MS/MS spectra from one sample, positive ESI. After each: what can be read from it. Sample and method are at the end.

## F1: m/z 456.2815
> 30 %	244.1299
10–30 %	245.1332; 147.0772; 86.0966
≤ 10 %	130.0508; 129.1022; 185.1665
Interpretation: Ion formula C21H38N5O6+; adduct and structure open. Eluted at 133 s.
Peaks: 86.0966 C5H12N+; 129.1022 C6H13N2O+; 130.0508 C5H8NO3+; 147.0772 C5H11N2O3+; 244.1299 C10H18N3O4+

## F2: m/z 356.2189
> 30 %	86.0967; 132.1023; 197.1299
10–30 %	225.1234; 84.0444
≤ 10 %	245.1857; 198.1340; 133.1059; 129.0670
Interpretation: Ion formula C17H30N3O5+; adduct and structure open. Eluted at 169 s.
Peaks: 84.0444 C4H6NO+; 86.0967 C5H12N+; 129.0670 C5H9N2O2+; 132.1023 C6H14NO2+; 197.1299 C10H17N2O2+; 225.1234 C11H17N2O3+; 245.1857 C12H25N2O3+

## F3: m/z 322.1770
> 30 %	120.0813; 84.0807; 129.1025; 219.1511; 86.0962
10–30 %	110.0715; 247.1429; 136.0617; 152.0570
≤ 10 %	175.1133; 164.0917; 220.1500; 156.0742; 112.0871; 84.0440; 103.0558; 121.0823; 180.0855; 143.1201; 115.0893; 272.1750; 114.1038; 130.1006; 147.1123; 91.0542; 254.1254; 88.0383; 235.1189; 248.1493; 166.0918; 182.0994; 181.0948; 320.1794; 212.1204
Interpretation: Ion C16H24N3O4+, likely [M+H]+ of C16H23N3O4; structure open. Eluted at 132 s.
Ranked candidates for C16H23N3O4 [M+H]+: Phe-Val-Gly, CC(C)C(NC(=O)C(N)Cc1ccccc1)C(=O)NCC(=O)O 0.17; Val-Phe-Gly, CC(C)C(N)C(=O)NC(Cc1ccccc1)C(=O)NCC(=O)O 0.08; Phe-Gly-Val, CC(C)C(NC(=O)CNC(=O)C(N)Cc1ccccc1)C(=O)O 0.04; not listed 0.71
Peaks: 84.0440 C4H6NO+; 84.0807 C5H10N+; 86.0962 C5H12N+; 91.0542 C7H7+; 110.0715 C5H8N3+; 112.0871 C5H10N3+; 120.0813 C8H10N+; 129.1025 C6H13N2O+; 136.0617 C4H10NO4+; 147.1123 C6H15N2O2+; 164.0917 C6H14NO4+

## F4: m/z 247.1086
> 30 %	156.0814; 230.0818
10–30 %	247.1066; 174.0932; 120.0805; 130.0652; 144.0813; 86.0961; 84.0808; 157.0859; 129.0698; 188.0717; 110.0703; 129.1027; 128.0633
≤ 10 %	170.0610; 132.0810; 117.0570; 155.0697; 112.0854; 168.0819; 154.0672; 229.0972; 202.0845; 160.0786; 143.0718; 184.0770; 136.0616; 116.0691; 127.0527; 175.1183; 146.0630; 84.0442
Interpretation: Ion C13H15N2O3+, likely [M+H]+ of C13H14N2O3; structure open. Eluted at 132 s.
Ranked candidates for C13H14N2O3 [M+H]+: O=C(O)C1Cc2c([nH]c3ccccc23)C(CO)N1 0.43; 2-amino-5-(1H-indol-3-yl)-4-oxopentanoic acid, NC(CC(=O)Cc1c[nH]c2ccccc12)C(=O)O 0.04; not listed 0.53
Peaks: 84.0442 C4H6NO+; 84.0808 C5H10N+; 120.0805 C8H10N+; 128.0633 C10H8+•; 129.0698 C10H9+; 130.0652 C9H8N+; 132.0810 C9H10N+; 144.0813 C10H10N+; 155.0697 C8H11O3+; 156.0814 C11H10N+; 168.0819 C12H10N+; 170.0610 C11H8NO+; 184.0770 C12H10NO+; 188.0717 C11H10NO2+; 229.0972 C13H13N2O2+; 230.0818 C13H12NO3+; 247.1066 C13H15N2O3+ precursor

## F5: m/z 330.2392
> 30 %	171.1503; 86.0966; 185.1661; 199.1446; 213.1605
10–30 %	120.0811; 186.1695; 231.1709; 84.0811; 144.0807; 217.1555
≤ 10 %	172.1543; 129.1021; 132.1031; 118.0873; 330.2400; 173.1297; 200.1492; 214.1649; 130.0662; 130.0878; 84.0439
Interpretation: Ion C16H32N3O4+, likely [M+H]+ of C16H31N3O4; structure open. Eluted at 153 s.
Ranked candidates for C16H31N3O4 [M+H]+: Leu-Val-Val, CC(C)CC(N)C(=O)NC(C(=O)NC(C(=O)O)C(C)C)C(C)C 0.08; Ile-Val-Val, CCC(C)C(N)C(=O)NC(C(=O)NC(C(=O)O)C(C)C)C(C)C 0.04; not listed 0.88
Peaks: 84.0439 C4H6NO+; 84.0811 C5H10N+; 86.0966 C5H12N+; 118.0873 C5H12NO2+; 120.0811 C8H10N+; 129.1021 C6H13N2O+; 130.0662 C9H8N+; 132.1031 C6H14NO2+; 144.0807 C10H10N+; 171.1503 C9H19N2O+; 173.1297 C8H17N2O2+; 185.1661 C10H21N2O+; 199.1446 C10H19N2O2+; 213.1605 C11H21N2O2+; 217.1555 C10H21N2O3+; 231.1709 C11H23N2O3+; 330.2400 C16H32N3O4+ precursor

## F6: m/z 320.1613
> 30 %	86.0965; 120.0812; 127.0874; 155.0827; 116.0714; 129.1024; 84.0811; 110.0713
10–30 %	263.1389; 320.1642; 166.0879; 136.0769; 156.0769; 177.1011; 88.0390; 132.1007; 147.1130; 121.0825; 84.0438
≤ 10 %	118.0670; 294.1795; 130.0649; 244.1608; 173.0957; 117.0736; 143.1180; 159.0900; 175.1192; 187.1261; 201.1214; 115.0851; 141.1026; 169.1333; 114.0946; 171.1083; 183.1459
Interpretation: Ion C16H22N3O4+, likely [M+H]+ of C16H21N3O4; structure open. Eluted at 148 s.
Ranked candidates for C16H21N3O4 [M+H]+: Gly-Phe-Pro, NCC(=O)NC(Cc1ccccc1)C(=O)N1CCCC1C(=O)O 0.10; Gly-Pro-Phe, NCC(=O)N1CCCC1C(=O)NC(Cc1ccccc1)C(=O)O 0.10; not listed 0.80
Peaks: 84.0438 C4H6NO+; 84.0811 C5H10N+; 86.0965 C5H12N+; 88.0390 C3H6NO2+; 110.0713 C5H8N3+; 116.0714 C5H10NO2+; 120.0812 C8H10N+; 127.0874 C6H11N2O+; 129.1024 C6H13N2O+; 130.0649 C9H8N+; 136.0769 C8H10NO+; 141.1026 C7H13N2O+; 143.1180 C7H15N2O+; 147.1130 C6H15N2O2+; 155.0827 C7H11N2O2+; 156.0769 C6H10N3O2+; 169.1333 C9H17N2O+; 173.0957 C12H13O+; 263.1389 C14H19N2O3+; 320.1642 C16H22N3O4+ precursor

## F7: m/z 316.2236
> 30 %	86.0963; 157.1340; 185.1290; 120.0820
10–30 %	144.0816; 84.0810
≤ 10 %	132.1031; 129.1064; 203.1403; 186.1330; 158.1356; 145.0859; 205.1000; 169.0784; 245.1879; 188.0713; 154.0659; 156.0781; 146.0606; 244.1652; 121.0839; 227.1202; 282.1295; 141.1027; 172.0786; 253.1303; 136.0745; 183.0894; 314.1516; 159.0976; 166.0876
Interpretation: Ion C15H30N3O4+, likely [M+H]+ of C15H29N3O4; structure open. Eluted at 155 s.
Peaks: 84.0810 C5H10N+; 86.0963 C5H12N+; 120.0820 C8H10N+; 132.1031 C6H14NO2+; 141.1027 C7H13N2O+; 144.0816 C10H10N+; 146.0606 C9H8NO+; 154.0659 C11H8N+; 157.1340 C8H17N2O+; 166.0876 C9H12NO2+; 185.1290 C9H17N2O2+; 203.1403 C9H19N2O3+; 244.1652 C11H22N3O3+; 245.1879 C12H25N2O3+

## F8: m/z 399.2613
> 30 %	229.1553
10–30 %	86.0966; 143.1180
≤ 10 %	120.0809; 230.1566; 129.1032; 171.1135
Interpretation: Ion C19H35N4O5+, likely [M+H]+ of C19H34N4O5; structure open. Likely class: Polypeptides. Eluted at 161 s.
Peaks: 86.0966 C5H12N+; 120.0809 C8H10N+; 129.1032 C6H13N2O+; 143.1180 C7H15N2O+; 171.1135 C8H15N2O2+; 229.1553 C11H21N2O3+

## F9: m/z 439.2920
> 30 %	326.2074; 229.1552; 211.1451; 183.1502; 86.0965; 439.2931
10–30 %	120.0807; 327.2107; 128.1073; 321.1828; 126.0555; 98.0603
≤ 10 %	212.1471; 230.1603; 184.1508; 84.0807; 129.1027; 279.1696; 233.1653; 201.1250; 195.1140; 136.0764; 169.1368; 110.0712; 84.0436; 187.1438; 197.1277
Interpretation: Ion C22H39N4O5+, likely [M+H]+ of C22H38N4O5; structure open. Likely class: Polypeptides. Eluted at 160 s.
Ranked candidates for C22H38N4O5 [M+H]+: CC(C)CC(N)C(=O)N1CCCC1C(=O)N1CCCC1C(=O)NC(CC(C)C)C(=O)O 0.09; CCC(C)C(N)C(=O)N1CCCC1C(=O)N1CCCC1C(=O)NC(CC(C)C)C(=O)O (in silico) 0.07; CCC(C)C(NC(=O)C1CCCN1C(=O)C1CCCN1C(=O)C(N)CC(C)C)C(=O)O (in silico) 0.04; CCC(C)C(N)C(=O)N1CCCC1C(=O)N1CCCC1C(=O)NC(C(=O)O)C(C)CC (in silico) 0.04; not listed 0.76
Peaks: 84.0436 C4H6NO+; 84.0807 C5H10N+; 86.0965 C5H12N+; 98.0603 C5H8NO+; 110.0712 C5H8N3+; 120.0807 C8H10N+; 126.0555 C6H8NO2+; 128.1073 C7H14NO+; 129.1027 C6H13N2O+; 136.0764 C8H10NO+; 183.1502 C10H19N2O+; 187.1438 C9H19N2O2+; 195.1140 C10H15N2O2+; 197.1277 C10H17N2O2+; 201.1250 C9H17N2O3+; 211.1451 C11H19N2O2+; 229.1552 C11H21N2O3+; 233.1653 C14H21N2O+; 279.1696 C15H23N2O3+; 321.1828 C17H25N2O4+; 326.2074 C16H28N3O4+; 439.2931 C22H39N4O5+ precursor

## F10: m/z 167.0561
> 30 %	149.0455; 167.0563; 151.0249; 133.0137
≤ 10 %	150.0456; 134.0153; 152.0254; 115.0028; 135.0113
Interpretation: Ion formula C6H15OS2+; adduct and structure open. Another ion of the same compound would help confirm this. Eluted at 166 s.
Peaks: 133.0137 C5H9S2+; 149.0455 C6H13S2+; 151.0249 C5H11OS2+; 167.0563 C6H15OS2+ precursor

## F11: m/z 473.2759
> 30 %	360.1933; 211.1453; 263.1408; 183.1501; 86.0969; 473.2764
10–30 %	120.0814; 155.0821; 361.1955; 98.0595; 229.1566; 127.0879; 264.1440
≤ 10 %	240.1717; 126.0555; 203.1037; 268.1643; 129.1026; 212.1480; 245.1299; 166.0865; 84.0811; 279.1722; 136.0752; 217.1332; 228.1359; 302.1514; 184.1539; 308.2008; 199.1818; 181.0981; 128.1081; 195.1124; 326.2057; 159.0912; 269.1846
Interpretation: Ion C25H37N4O5+, likely [M+H]+ of C25H36N4O5; structure open. Likely class: Polypeptides. Eluted at 163 s.
Ranked candidates for C25H36N4O5 [M+H]+: CC(C)CC(N)C(=O)N1CCCC1C(=O)N1CCCC1C(=O)NC(Cc1ccccc1)C(=O)O (in silico) 0.09; CCC(C)C(N)C(=O)N1CCCC1C(=O)N1CCCC1C(=O)NC(Cc1ccccc1)C(=O)O (in silico) 0.04; not listed 0.87
Peaks: 84.0811 C5H10N+; 86.0969 C5H12N+; 98.0595 C5H8NO+; 120.0814 C8H10N+; 126.0555 C6H8NO2+; 128.1081 C7H14NO+; 129.1026 C6H13N2O+; 136.0752 C8H10NO+; 155.0821 C7H11N2O2+; 159.0912 C10H11N2+; 166.0865 C9H12NO2+; 181.0981 C9H13N2O2+; 183.1501 C10H19N2O+; 195.1124 C10H15N2O2+; 199.1818 C11H23N2O+; 203.1037 C8H15N2O4+; 211.1453 C11H19N2O2+; 217.1332 C13H17N2O+; 229.1566 C14H19N3+•; 240.1717 C12H22N3O2+; 245.1299 C14H17N2O2+; 263.1408 C14H19N2O3+; 279.1722 C15H23N2O3+; 302.1514 C16H20N3O3+; 308.2008 C21H26NO+; 360.1933 C19H26N3O4+; 473.2764 C25H37N4O5+ precursor

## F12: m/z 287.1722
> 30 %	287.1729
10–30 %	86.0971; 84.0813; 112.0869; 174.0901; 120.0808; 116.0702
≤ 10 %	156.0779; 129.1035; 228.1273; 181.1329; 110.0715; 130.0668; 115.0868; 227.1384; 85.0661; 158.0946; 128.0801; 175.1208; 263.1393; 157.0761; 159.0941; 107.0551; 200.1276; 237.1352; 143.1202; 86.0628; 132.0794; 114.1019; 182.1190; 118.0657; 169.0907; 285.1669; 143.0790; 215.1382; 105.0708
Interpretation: Ion C12H23N4O4+, likely [M+H]+ of C12H22N4O4; structure open. Likely class: Carboxylic acids and derivatives. Eluted at 151 s.
Peaks: 84.0813 C5H10N+; 86.0971 C5H12N+; 105.0708 C8H9+; 110.0715 C5H8N3+; 112.0869 C5H10N3+; 114.1019 C5H12N3+; 115.0868 C5H11N2O+; 116.0702 C5H10NO2+; 118.0657 C8H8N+; 120.0808 C8H10N+; 129.1035 C6H13N2O+; 156.0779 C6H10N3O2+; 157.0761 C10H9N2+; 181.1329 C10H17N2O+; 182.1190 C10H16NO2+; 200.1276 C10H18NO3+; 215.1382 C10H19N2O3+; 227.1384 C11H19N2O3+; 237.1352 C11H17N4O2+; 287.1729 C12H23N4O4+ precursor

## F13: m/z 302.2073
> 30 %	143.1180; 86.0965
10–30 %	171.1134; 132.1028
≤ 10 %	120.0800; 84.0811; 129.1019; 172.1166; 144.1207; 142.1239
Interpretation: Ion C14H28N3O4+, likely [M+H]+ of C14H27N3O4; structure open. Eluted at 155 s.
Ranked candidates for C14H27N3O4 [M+H]+: Gly-Ile-Ile, CCC(C)C(NC(=O)C(NC(=O)CN)C(C)CC)C(=O)O 0.17; Gly-Leu-Ile, CCC(C)C(NC(=O)C(CC(C)C)NC(=O)CN)C(=O)O 0.05; Gly-Ile-Leu, CCC(C)C(NC(=O)CN)C(=O)NC(CC(C)C)C(=O)O 0.04; not listed 0.74
Peaks: 84.0811 C5H10N+; 86.0965 C5H12N+; 120.0800 C8H10N+; 129.1019 C6H13N2O+; 132.1028 C6H14NO2+; 142.1239 C8H16NO+; 143.1180 C7H15N2O+; 171.1134 C8H15N2O2+

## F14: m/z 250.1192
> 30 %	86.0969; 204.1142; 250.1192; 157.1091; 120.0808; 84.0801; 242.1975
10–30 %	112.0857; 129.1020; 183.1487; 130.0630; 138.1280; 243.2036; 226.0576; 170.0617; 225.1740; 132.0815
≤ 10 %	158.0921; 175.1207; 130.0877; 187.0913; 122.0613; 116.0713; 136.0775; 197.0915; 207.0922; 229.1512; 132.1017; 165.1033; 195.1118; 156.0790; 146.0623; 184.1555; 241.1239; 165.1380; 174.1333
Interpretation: Ion formula probably C12H16N3O3+. Eluted at 150 s.
Peaks: 84.0801 C5H10N+; 86.0969 C5H12N+; 116.0713 C5H10NO2+; 120.0808 C8H10N+; 122.0613 C7H8NO+; 129.1020 C6H13N2O+; 132.0815 C9H10N+; 138.1280 C9H16N+; 158.0921 C6H12N3O2+; 165.1033 C9H13N2O+; 197.0915 C9H13N2O3+; 204.1142 C11H14N3O+; 250.1192 C12H16N3O3+ precursor

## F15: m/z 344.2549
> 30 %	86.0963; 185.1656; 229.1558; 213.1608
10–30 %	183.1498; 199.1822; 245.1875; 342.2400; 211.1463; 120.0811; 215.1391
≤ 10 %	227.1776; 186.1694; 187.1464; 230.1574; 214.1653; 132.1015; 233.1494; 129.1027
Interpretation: Ion C17H34N3O4+, likely [M+H]+ of C17H33N3O4; structure open. Eluted at 157 s.
Peaks: 86.0963 C5H12N+; 120.0811 C8H10N+; 129.1027 C6H13N2O+; 132.1015 C6H14NO2+; 183.1498 C10H19N2O+; 185.1656 C10H21N2O+; 213.1608 C11H21N2O2+; 215.1391 C10H19N2O3+; 229.1558 C11H21N2O3+; 233.1494 C10H21N2O4+; 245.1875 C12H25N2O3+

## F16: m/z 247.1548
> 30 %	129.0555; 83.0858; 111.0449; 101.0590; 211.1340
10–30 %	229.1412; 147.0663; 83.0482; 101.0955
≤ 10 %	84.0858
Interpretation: Ion C12H23O5+, likely [M+H]+ of C12H22O5; structure open. Eluted at 173 s.
Ranked candidates for C12H22O5 [M+H]+: 6-(6-hydroxyhexoxy)-6-oxohexanoic acid, O=C(O)CCCCC(=O)OCCCCCCO (in silico) 0.06; 6-(3-hydroxyhexoxy)-6-oxohexanoic acid, CCCC(O)CCOC(=O)CCCCC(=O)O 0.06; 6-(4-hydroxyhexoxy)-6-oxohexanoic acid, CCC(O)CCCOC(=O)CCCCC(=O)O 0.04; 6-(2-hydroxyhexoxy)-6-oxohexanoic acid, CCCCC(O)COC(=O)CCCCC(=O)O 0.04; not listed 0.80
Peaks: 83.0858 C6H11+; 101.0590 C5H9O2+; 101.0955 C6H13O+; 111.0449 C6H7O2+; 129.0555 C6H9O3+; 147.0663 C6H11O4+; 211.1340 C12H19O3+

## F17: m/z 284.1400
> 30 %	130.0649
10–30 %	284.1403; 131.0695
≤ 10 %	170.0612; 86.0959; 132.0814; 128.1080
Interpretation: Tentative: cyclo(L-Trp-L-Pro) (C16H17N3O2, [M+H]+), O=C1NC(Cc2c[nH]c3ccccc23)C(=O)N2CCCC12, or a close isomer. Compound class: Organic acids and derivatives > Carboxylic acids and derivatives. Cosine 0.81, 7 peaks. Eluted at 166 s.
Peaks: 130.0649 C9H8N+; 132.0814 C9H10N+; 170.0612 C11H8NO+; 284.1403 C16H18N3O2+ precursor

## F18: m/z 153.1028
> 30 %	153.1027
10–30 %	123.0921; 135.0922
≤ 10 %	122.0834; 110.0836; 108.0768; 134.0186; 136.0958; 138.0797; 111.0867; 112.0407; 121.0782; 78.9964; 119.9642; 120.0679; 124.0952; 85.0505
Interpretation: Ion C8H13N2O+, likely [M+H]+ of C8H12N2O; structure open. Eluted at 130 s.
Ranked candidates for C8H12N2O [M+H]+: 2-(3,6-dimethylpyrazin-2-yl)ethanol, Cc1cnc(C)c(CCO)n1 0.30; 2-(5,6-dimethylpyrazin-2-yl)ethanol, Cc1ncc(CCO)nc1C 0.07; Cc1cnc(CCO)c(C)n1 (in silico) 0.06; not listed 0.57
Peaks: 122.0834 C7H10N2+•; 123.0921 C7H11N2+; 135.0922 C8H11N2+; 153.1027 C8H13N2O+ precursor

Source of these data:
Organism or sample type: Eggerthella lenta
Mass spectrometer: maXis
Preparation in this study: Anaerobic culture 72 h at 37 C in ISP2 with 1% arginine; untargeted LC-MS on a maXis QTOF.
Strain: 326I6NA
Method: maXis
Setting: anaerobic, 37 C
Medium: ISP2 with 1% arginine
Time: 72 h
Title: UCSF E lenta cultures of 30 isolates
